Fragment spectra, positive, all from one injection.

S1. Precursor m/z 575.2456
255.0990=16%
277.1051=22%
299.0890=23%
317.0992=12%
327.1545=16% (C18H24NaO4+)
371.1829=20%
415.1724=52%
475.1933=21%
515.2250=63%
575.2468=100% (C28H40NaO11+ precursor)
Ion C28H40NaO11+, likely [M+Na]+ of C28H40O11; structure open. Observed at 2.7 min.
Possible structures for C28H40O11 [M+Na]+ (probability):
- CC=C(C)C(=O)OC1C(C)=C2C(C1OC(=O)CCCCC)C(C)(OC(C)=O)CC(O)C1(O)C2OC(=O)C1(C)O 0.38
- none of these 0.62

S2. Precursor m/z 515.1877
69.0329=1%
83.0480=2% (C5H7O+)
171.1011=1%
179.0659=10% (C8H12NaO3+)
193.0833=33% (C9H14NaO3+)
277.1068=8% (C15H17O5+)
291.1238=7%
415.1387=5% (C22H23O8+)
429.1519=12%
515.1885=100% (C25H32NaO10+ precursor)
Ion C25H32NaO10+, likely [M+Na]+ of C25H32O10; structure open. Observed at 3.0 min.

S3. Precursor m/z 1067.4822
83.0490=26% (C5H7O+)
209.1145=100% (C10H18NaO3+)
215.0641=3%
291.1230=35% (C16H19O5+)
445.1838=28%
446.1826=4%
545.2365=71%
545.3225=3%
546.2430=7%
805.7225=4%
Composition C54H76NaO20+; not identified further. Class: Benzodioxoles. Observed at 3.8 min.

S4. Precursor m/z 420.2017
155.0847=46% (C12H11+)
167.0853=64% (C13H11+)
169.1010=65% (C13H13+)
181.1014=43% (C14H13+)
182.1086=32% (C14H14+•)
183.1161=35% (C14H15+)
195.1165=100% (C15H15+)
197.1320=41% (C15H17+)
209.1328=75% (C16H17+)
237.1271=59% (C17H17O+)
Ion C22H30NO7+, likely [M+NH4]+ of C22H26O7; structure open. Observed at 2.3 min.
Possible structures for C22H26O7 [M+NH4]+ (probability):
- C=C1CC23CC1CCC2C12OC(=O)C(C)(C4OC4C1OC(C)=O)C2C3C(=O)OC 0.06
- C=C1CC23CC1(OC(C)=O)CCC2C12CCC(=O)C(C)(C(=O)O1)C2C3C(=O)OC 0.06
- none of these 0.88

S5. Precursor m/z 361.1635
129.0696=51% (C10H9+)
143.0849=68% (C11H11+)
155.0847=78% (C12H11+)
165.0691=44% (C13H9+)
167.0851=94% (C13H11+)
168.0924=46% (C13H12+•)
169.1007=100% (C13H13+)
179.0850=53% (C14H11+)
181.1010=63% (C14H13+)
197.1309=47% (C15H17+)
Ion C20H25O6+, likely [M+H]+ of C20H24O6; structure open. Observed at 1.8 min.

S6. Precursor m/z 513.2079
55.0535=6% (C4H7+)
83.0486=100% (C5H7O+)
83.0927=4%
84.0522=3%
249.1114=3%
291.1224=39% (C16H19O5+)
313.1037=3%
413.1559=53%
513.2103=6% (C26H34NaO9+ precursor)
Ion C26H34NaO9+, likely [M+Na]+ of C26H34O9; structure open. Class: Benzodioxoles. Observed at 4.1 min.

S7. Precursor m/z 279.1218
43.0167=57% (C2H3O+)
56.9643=46%
91.0526=32% (C7H7+)
105.0692=83% (C8H9+)
118.9179=23%
128.0606=48% (C10H8+•)
129.0694=100% (C10H9+)
130.0778=41% (C10H10+•)
133.1008=29% (C10H13+)
159.1147=22%
Ion C15H19O5+, likely [M+H]+ of C15H18O5; structure open. Observed at 2.0 min.
Possible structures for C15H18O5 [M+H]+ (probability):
- Epipentalenolactone F, CC1(C)CC2C=C(C(=O)O)C3COC(=O)C4(CO4)C23C1 0.10
- none of these 0.90

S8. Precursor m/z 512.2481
43.0535=10% (C3H7+)
71.0482=36% (C4H7O+)
83.0478=3%
159.1009=100% (C8H15O3+)
187.0955=28% (C9H15O4+)
209.0802=18% (C11H13O4+)
261.1110=5% (C15H17O4+)
279.1223=3%
289.1056=4%
377.1587=16% (C20H25O7+)
Ion C25H38NO10+, likely [M+NH4]+ of C25H34O10; structure open. Observed at 3.1 min.
Possible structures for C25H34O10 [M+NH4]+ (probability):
- CC=C(C)C(=O)OC(c1cc(OC)c2c(c1)OCO2)C(C)OC(=O)C(C)(O)C(C)OC(=O)CCC 0.14
- none of these 0.86

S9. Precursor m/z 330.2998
57.0698=8% (C4H9+)
71.0845=7% (C5H11+)
87.0437=100% (C4H7O2+)
88.0751=29% (C4H10NO+)
102.0910=7% (C5H12NO+)
148.0964=6% (C6H14NO3+)
244.2637=8% (C15H34NO+ loss of C4H6O2)
256.2625=9% (C16H34NO+ loss of C3H6O2)
270.2788=53% (C17H36NO+ loss of C2H4O2)
330.3000=58% (C19H40NO3+ precursor)
Composition C19H40NO3+; not identified further. Observed at 1.7 min.
Possible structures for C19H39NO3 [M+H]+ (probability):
- CCCCCCCCCCCCCN(CCO)CCOC(C)=O (in silico) 0.14
- none of these 0.86

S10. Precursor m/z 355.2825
123.1160=13% (C9H15+)
133.1006=18% (C10H13+)
149.1303=13%
165.1631=22% (C12H21+)
179.1778=14% (C13H23+)
245.2258=100% (C18H29+)
263.2361=92% (C18H31O+ loss of C3H8O3)
264.2387=13%
337.2730=65% (C21H37O3+ loss of H2O)
355.2829=98% (C21H39O4+ precursor)
[M+H]+ of C21H38O4. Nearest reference: MG 18:2; the fit is partial. Double-bond position and branching are not determined. Observed at 4.1 min.

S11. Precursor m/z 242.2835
41.0380=12% (C3H5+)
57.0700=8% (C4H9+)
58.0733=9%
71.0848=7% (C5H11+)
85.0999=15% (C6H13+)
108.0419=7%
108.0529=2%
135.1145=5%
186.0238=9%
242.2834=100% (C16H36N+ precursor)
Composition C16H36N+; not identified further. Observed at 4.4 min.

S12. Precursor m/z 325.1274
43.0171=100% (C2H3O+)
79.0538=21% (C6H7+)
91.0533=18% (C7H7+)
105.0692=15% (C8H9+)
109.0644=31% (C7H9O+)
118.0404=15% (C8H6O+•)
133.0636=37% (C9H9O+)
137.0595=70% (C8H9O2+)
147.0432=19% (C9H7O2+)
176.0466=32% (C10H8O3+•)
Ion C16H21O7+, likely [M+H]+ of C16H20O7; structure open. Observed at 2.1 min.

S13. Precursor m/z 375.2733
109.1014=3%
205.1954=7% (C15H25+)
223.2053=8% (C15H27O+)
251.2007=4%
255.2316=3%
269.2115=11% (C16H29O3+)
283.2267=43% (C17H31O3+ loss of C3H8O3)
325.2374=23% (C19H33O4+ loss of CH6O2)
343.2476=12% (C19H35O5+ loss of CH4O)
357.2639=100% (C20H37O5+ loss of H2O)
Ion C20H39O6+, likely [M+H]+ of C20H38O6; structure open. Observed at 2.9 min.
Possible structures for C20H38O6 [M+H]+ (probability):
- COC(=O)CCCCCCCCCCCCCCC(=O)OCC(O)CO (in silico) 0.20
- none of these 0.80

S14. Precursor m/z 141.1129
42.0324=4%
44.0484=5% (C2H6N+ loss of C4H7N3)
58.0641=4% (C3H8N+ loss of C3H5N3)
71.0595=10% (C3H7N2+ loss of C3H6N2)
85.0755=18% (C4H9N2+ loss of C2H4N2)
96.0761=3%
98.0706=10% (C4H8N3+ loss of C2H5N)
100.0896=3%
112.0868=35% (C5H10N3+ loss of CH3N)
141.1131=100% (C6H13N4+ precursor)
Neutral formula C6H12N4 ([M+H]+); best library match Methenamine, SMILES C1N2CN3CN1CN(C2)C3. Regioisomers cannot be ruled out by MS2. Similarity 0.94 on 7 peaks. Observed at 9.8 min.

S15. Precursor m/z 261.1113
98.9750=40%
140.0009=37%
145.1012=59% (C11H13+)
171.0797=100% (C12H11O+ loss of C3H6O3)
172.0888=33%
173.0951=17% (C12H13O+ loss of C3H4O3)
187.1109=21% (C13H15O+ loss of C2H2O3)
191.1055=30% (C12H15O2+ loss of C3H2O2)
199.1118=17% (C14H15O+ loss of CH2O3)
243.1019=16% (C15H15O3+ loss of H2O)
Composition C15H17O4+; not identified further. Possibly formed in the source. Observed at 2.6 min.

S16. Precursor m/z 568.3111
43.0545=6% (C3H7+)
55.0522=5%
57.0692=100% (C4H9+)
67.0536=7% (C5H7+)
99.0439=6% (C5H7O2+)
127.1105=29% (C8H15O+)
137.0594=7% (C8H9O2+)
209.0795=10% (C11H13O4+)
243.1593=9% (C13H23O4+)
289.1052=6% (C16H17O5+)
Ion C29H46NO10+, likely [M+NH4]+ of C29H42O10; structure open. Class: Benzodioxoles. Observed at 4.5 min.
Possible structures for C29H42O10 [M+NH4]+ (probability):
- Neohelmanthicin B, CC=C(C)C(=O)OC(c1cc(OC)c2c(c1)OCO2)C(C)OC(=O)C(C)(O)C(C)OC(=O)CCCCCCC 0.35
- none of these 0.65

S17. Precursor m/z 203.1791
81.0693=38% (C6H9+)
95.0848=28% (C7H11+)
105.0685=8% (C8H9+ loss of C7H14)
107.0850=19% (C8H11+ loss of C7H12)
109.1009=22% (C8H13+ loss of C7H10)
121.1007=12% (C9H13+ loss of C6H10)
133.1006=5% (C10H13+ loss of C5H10)
147.1154=21% (C11H15+ loss of C4H8)
175.1481=5% (C13H19+ loss of C2H4)
203.1791=100% (C15H23+ precursor)
Composition C15H23+; not identified further. Observed at 4.5 min.

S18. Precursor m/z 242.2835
43.0540=12% (C3H7+)
57.0701=31% (C4H9+)
70.9983=3%
71.0854=30% (C5H11+)
75.1026=5%
189.0884=4%
202.0876=2%
242.2840=100% (C16H36N+ precursor)
Composition C16H36N+; not identified further. Observed at 5.0 min.

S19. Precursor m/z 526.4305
45.0341=18% (C2H5O+)
87.0430=9% (C4H7O2+)
89.0594=100%
90.0607=4%
133.0850=97%
177.1120=28%
178.1141=6%
209.0791=5%
221.1387=7%
327.2003=59% (C14H31O8+)
Ion C27H60NO8+, likely [M+NH4]+ of C27H56O8; structure open. Observed at 3.9 min.
Possible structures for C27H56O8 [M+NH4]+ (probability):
- CCCCCCCCCCCCCOCCOCCOCCOCCOCCOCCOCCO 0.19
- CCCCCCCCCCCC(C)OCCOCCOCCOCCOCCOCCOCCO (in silico) 0.10
- none of these 0.71

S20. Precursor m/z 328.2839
41.0376=18% (C3H5+)
55.0173=11% (C3H3O+)
56.0498=19% (C3H6N+)
60.0436=70% (C2H6NO+)
69.0687=13% (C5H9+)
74.0595=100% (C3H8NO+)
91.0549=17% (C7H7+)
93.0688=12% (C7H9+)
131.0005=9%
163.0415=9%
Ion C19H38NO3+, likely [M+H]+ of C19H37NO3; structure open. Observed at 1.8 min.

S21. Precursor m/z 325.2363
41.0382=41% (C3H5+)
55.0537=100% (C4H7+)
57.0690=29% (C4H9+)
67.0539=66% (C5H7+)
69.0696=98% (C5H9+)
79.0535=37% (C6H7+)
81.0693=55% (C6H9+)
83.0857=40% (C6H11+)
93.0692=37% (C7H9+)
107.0852=31% (C8H11+)
Composition C19H33O4+; not identified further. Observed at 3.8 min.

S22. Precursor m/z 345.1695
95.0860=27% (C7H11+)
177.0177=32% (C9H5O4+)
223.0960=19% (C12H15O4+)
245.1509=18% (C16H21O2+)
257.1511=34% (C17H21O2+ loss of C3H4O3)
277.1028=26%
285.1478=93% (C18H21O3+ loss of C2H4O2)
313.1412=25% (C19H21O4+ loss of CH4O)
317.1726=38% (C19H25O4+ loss of CO)
345.1693=100% (C20H25O5+ precursor)
Composition C20H25O5+; not identified further. Observed at 2.8 min.

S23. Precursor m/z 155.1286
42.0330=13% (C2H4N+)
58.0654=7% (C3H8N+ loss of C4H7N3)
85.0759=12% (C4H9N2+ loss of C3H6N2)
112.0861=21% (C5H10N3+ loss of C2H5N)
112.1368=1%
126.1028=4% (C6H12N3+ loss of CH3N)
126.1222=1%
126.9690=1%
155.1290=100% (C7H15N4+ precursor)
Ion C7H15N4+, likely [M+H]+ of C7H14N4; structure open. Observed at 9.8 min.
Possible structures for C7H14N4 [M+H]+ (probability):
- 1,3,6,8-tetrazatricyclo[4.3.1.13,8]undecane, C1CN2CN3CN1CN(C2)C3 0.26
- 2-methyl-1,3,5,7-tetrazatricyclo[3.3.1.13,7]decane, CC1N2CN3CN(C2)CN1C3 0.09
- CN1CN2CC(=N)CN(C1)C2 (in silico) 0.04
- none of these 0.61

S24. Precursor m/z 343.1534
195.1156=22% (C15H15+)
209.1320=48% (C16H17+)
223.0737=24% (C15H11O2+)
237.1259=59% (C17H17O+)
239.1443=23%
265.1208=48% (C18H17O2+ loss of C2H6O3)
283.1324=100% (C18H19O3+ loss of C2H4O2)
293.1202=25%
297.1486=29% (C19H21O3+ loss of CH2O2)
311.1263=22% (C19H19O4+ loss of CH4O)
Composition C20H23O5+; not identified further. Possibly formed in the source. Observed at 2.3 min.

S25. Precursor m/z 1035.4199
55.0539=3%
83.0488=41% (C5H7O+)
171.1013=2%
193.0837=100%
193.1517=6%
239.0885=5%
291.1223=29% (C16H19O5+)
429.1517=37%
529.2046=68%
530.2071=3%
Composition C52H68NaO20+; not identified further. Class: Benzodioxoles. Observed at 3.3 min.

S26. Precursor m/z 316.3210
41.0378=11% (C3H5+)
42.0332=8% (C2H4N+)
43.0538=100% (C3H7+)
44.0490=22% (C2H6N+)
45.0324=16% (C2H5O+)
57.0697=75% (C4H9+)
62.0599=9% (C2H8NO+)
70.0646=74% (C4H8N+)
71.0854=12% (C5H11+)
88.0750=58% (C4H10NO+)
Ion C19H42NO2+, likely [M+H]+ of C19H41NO2; structure open. Observed at 1.9 min.
Possible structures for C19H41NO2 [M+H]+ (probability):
- 2-[2-hydroxyethyl(pentadecyl)amino]ethanol, CCCCCCCCCCCCCCCN(CCO)CCO 0.44
- 2-[2-hydroxyethyl(13-methyltetradecyl)amino]ethanol, CC(C)CCCCCCCCCCCCN(CCO)CCO 0.04
- none of these 0.52

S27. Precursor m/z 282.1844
168.0804=39% (C12H10N+)
170.0965=23% (C12H12N+)
182.0962=95% (C13H12N+)
183.1031=36% (C13H13N+•)
196.0747=32% (C13H10NO+ loss of C6H14)
196.1109=85% (C14H14N+ loss of C5H10O)
198.0908=28% (C13H12NO+ loss of C6H12)
224.1059=33% (C15H14NO+ loss of C4H10)
254.1902=51% (C18H24N+ loss of CO)
282.1852=100% (C19H24NO+ precursor)
Ion C19H24NO+, likely [M+H]+ of C19H23NO; structure open. Observed at 2.1 min.

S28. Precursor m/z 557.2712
55.0545=10% (C4H7+)
83.0493=100% (C5H7O+)
83.0941=3%
267.1542=3%
291.1230=83% (C16H19O5+)
291.1875=3%
378.2921=5%
378.7892=4%
457.2208=75%
557.2726=14% (C29H42NaO9+ precursor)
Ion C29H42NaO9+, likely [M+Na]+ of C29H42O9; structure open. Observed at 5.2 min.

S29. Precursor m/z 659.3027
189.0905=6% (C12H13O2+)
231.0997=5%
309.1454=5%
383.1454=10%
401.1561=8%
483.1982=13% (C25H32NaO8+)
499.2305=23%
559.2540=6% (C30H39O10+)
599.2836=24%
659.3041=100% (C33H48NaO12+ precursor)
Ion C33H48NaO12+, likely [M+Na]+ of C33H48O12; structure open. Observed at 3.8 min.
Possible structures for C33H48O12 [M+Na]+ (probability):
- CC=C(C)C(=O)OC1C(C)=C2C(C1OC(=O)CCCCCCC)C(C)(OC(C)=O)CC(OC(=O)CC)C1(O)C2OC(=O)C1(C)O 0.07
- CC=C(C)C(=O)OC1C(C)=C2C(C1OC(=O)CCCCC)C(C)(OC(C)=O)CC(OC(=O)C(C)CC)C1(O)C2OC(=O)C1(C)O (in silico) 0.07
- CC=C(C)C(=O)OC1C(C)=C2C(C1OC(=O)CCCCC)C(C)(OC(C)=O)CC(OC(=O)CCC)C1(O)C2OC2OCOC21C 0.04
- none of these 0.82

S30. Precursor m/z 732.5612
81.0689=5% (C6H9+)
104.0345=5% (C3H6NO3+)
111.1185=7%
415.0282=6%
534.4863=22% (C34H64NO3+)
552.4979=40% (C34H66NO4+)
553.5010=9%
570.5102=100% (C34H68NO5+)
714.5551=7%
715.1575=6%
Ion C40H78NO10+, likely [M+H]+ of C40H77NO10; structure open. Observed at 5.8 min.

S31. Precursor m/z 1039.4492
83.0487=29% (C5H7O+)
193.0834=10% (C9H14NaO3+)
195.0991=100% (C9H16NaO3+)
209.1138=5% (C10H18NaO3+)
241.1043=6%
291.1226=28% (C16H19O5+)
292.1263=4%
431.1673=33%
531.2203=73%
532.2234=6%
Composition C52H72NaO20+; not identified further. Class: Benzodioxoles. Observed at 3.4 min.

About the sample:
Organism or sample type: Thapsia garganica
Preparation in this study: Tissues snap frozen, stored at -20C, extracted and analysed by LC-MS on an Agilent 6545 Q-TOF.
Data set: Thapsia Chemical Defense
Accession: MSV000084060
